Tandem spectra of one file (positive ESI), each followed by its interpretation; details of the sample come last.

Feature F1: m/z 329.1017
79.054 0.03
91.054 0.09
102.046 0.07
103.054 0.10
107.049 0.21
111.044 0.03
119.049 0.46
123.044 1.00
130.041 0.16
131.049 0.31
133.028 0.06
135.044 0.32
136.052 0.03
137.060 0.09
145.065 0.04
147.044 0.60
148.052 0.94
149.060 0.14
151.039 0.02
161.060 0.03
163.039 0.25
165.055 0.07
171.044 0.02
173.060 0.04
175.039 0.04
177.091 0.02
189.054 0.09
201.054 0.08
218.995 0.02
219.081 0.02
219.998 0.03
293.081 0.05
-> Ion formula C18H17O6+; adduct and structure open. tR 404 s.
Peaks: 201.054: C12H9O3+; 189.054: C11H9O3+; 165.055: C9H9O3+; 163.039: C9H7O3+; 149.060: C9H9O2+; 148.052: C9H8O2+•; 147.044: C9H7O2+; 145.065: C10H9O+; 137.060: C8H9O2+; 135.044: C8H7O2+; 133.028: C8H5O2+; 131.049: C9H7O+; 130.041: C9H6O+•; 123.044: C7H7O2+; 119.049: C8H7O+; 107.049: C7H7O+; 103.054: C8H7+; 91.054: C7H7+

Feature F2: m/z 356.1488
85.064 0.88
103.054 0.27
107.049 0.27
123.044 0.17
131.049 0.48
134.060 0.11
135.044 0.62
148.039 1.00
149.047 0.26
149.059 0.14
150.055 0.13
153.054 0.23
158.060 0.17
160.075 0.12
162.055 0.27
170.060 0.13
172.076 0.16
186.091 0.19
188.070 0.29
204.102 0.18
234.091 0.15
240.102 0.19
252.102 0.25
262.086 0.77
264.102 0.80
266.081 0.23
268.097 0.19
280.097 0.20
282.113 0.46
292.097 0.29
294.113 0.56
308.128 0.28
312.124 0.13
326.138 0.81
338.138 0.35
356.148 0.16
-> Best ion formula, uncertain: C20H22NO5+. tR 403 s.
Peaks: 356.148: C20H22NO5+ precursor; 338.138: C20H20NO4+ (loss of H2O); 326.138: C19H20NO4+ (loss of CH2O); 308.128: C19H18NO3+ (loss of CH4O2); 294.113: C18H16NO3+ (loss of C2H6O2); 292.097: C18H14NO3+ (loss of C2H8O2); 282.113: C17H16NO3+ (loss of C3H6O2); 280.097: C17H14NO3+ (loss of C3H8O2); 268.097: C16H14NO3+ (loss of C4H8O2); 266.081: C16H12NO3+ (loss of C4H10O2); 264.102: C17H14NO2+ (loss of C3H8O3); 262.086: C17H12NO2+ (loss of C3H10O3); 252.102: C16H14NO2+; 240.102: C15H14NO2+; 234.091: C16H12NO+; 204.102: C12H14NO2+; 188.070: C11H10NO2+; 186.091: C12H12NO+; 172.076: C11H10NO+; 170.060: C11H8NO+; 162.055: C9H8NO2+; 160.075: C10H10NO+; 158.060: C10H8NO+; 153.054: C8H9O3+; 150.055: C8H8NO2+; 149.059: C9H9O2+; 149.047: C8H7NO2+•; 148.039: C8H6NO2+; 135.044: C8H7O2+; 134.060: C8H8NO+; 131.049: C9H7O+; 123.044: C7H7O2+; 107.049: C7H7O+; 103.054: C8H7+; 85.064: C5H9O+

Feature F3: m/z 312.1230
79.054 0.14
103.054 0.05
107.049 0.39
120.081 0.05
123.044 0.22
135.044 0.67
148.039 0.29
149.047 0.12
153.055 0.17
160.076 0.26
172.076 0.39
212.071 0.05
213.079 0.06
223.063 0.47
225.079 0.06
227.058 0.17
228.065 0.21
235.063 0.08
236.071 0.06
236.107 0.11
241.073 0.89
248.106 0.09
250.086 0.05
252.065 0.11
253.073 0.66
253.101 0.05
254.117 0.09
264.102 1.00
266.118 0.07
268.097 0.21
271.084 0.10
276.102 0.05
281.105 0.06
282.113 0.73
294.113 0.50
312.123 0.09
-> C18H18NO4+; most likely C18H17NO4 as [M+H]+. No structure assigned. tR 394 s.
Peaks: 312.123: C18H18NO4+ precursor; 294.113: C18H16NO3+ (loss of H2O); 276.102: C18H14NO2+ (loss of 2 H2O); 268.097: C16H14NO3+ (loss of C2H4O); 266.118: C17H16NO2+ (loss of CH2O2); 264.102: C17H14NO2+ (loss of CH4O2); 254.117: C16H16NO2+ (loss of C2H2O2); 253.073: C15H11NO3+•; 252.065: C15H10NO3+ (loss of C3H8O); 250.086: C16H12NO2+ (loss of C2H6O2); 248.106: C17H14NO+ (loss of CH2O2 + H2O); 241.073: C14H11NO3+•; 236.107: C16H14NO+ (loss of C2H4O3); 236.071: C15H10NO2+ (loss of C3H8O2); 228.065: C13H10NO3+ (loss of C5H8O); 227.058: C13H9NO3+•; 223.063: C14H9NO2+•; 212.071: C13H10NO2+; 172.076: C11H10NO+; 160.076: C10H10NO+; 153.055: C8H9O3+; 149.047: C8H7NO2+•; 148.039: C8H6NO2+; 135.044: C8H7O2+; 123.044: C7H7O2+; 120.081: C8H10N+; 107.049: C7H7O+; 103.054: C8H7+; 79.054: C6H7+

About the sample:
Species: Piper
Acquired on: Orbitrap ID-X
Preparation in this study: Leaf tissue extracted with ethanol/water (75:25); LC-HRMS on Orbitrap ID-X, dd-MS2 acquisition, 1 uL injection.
Sample metadata: extract: ethanol/water 75:25; material: leaf; method: LC-HRMS Orbitrap ID-X, dd-MS2, 1 uL injection
Dataset: Piper Plants LC-HRMS Screening
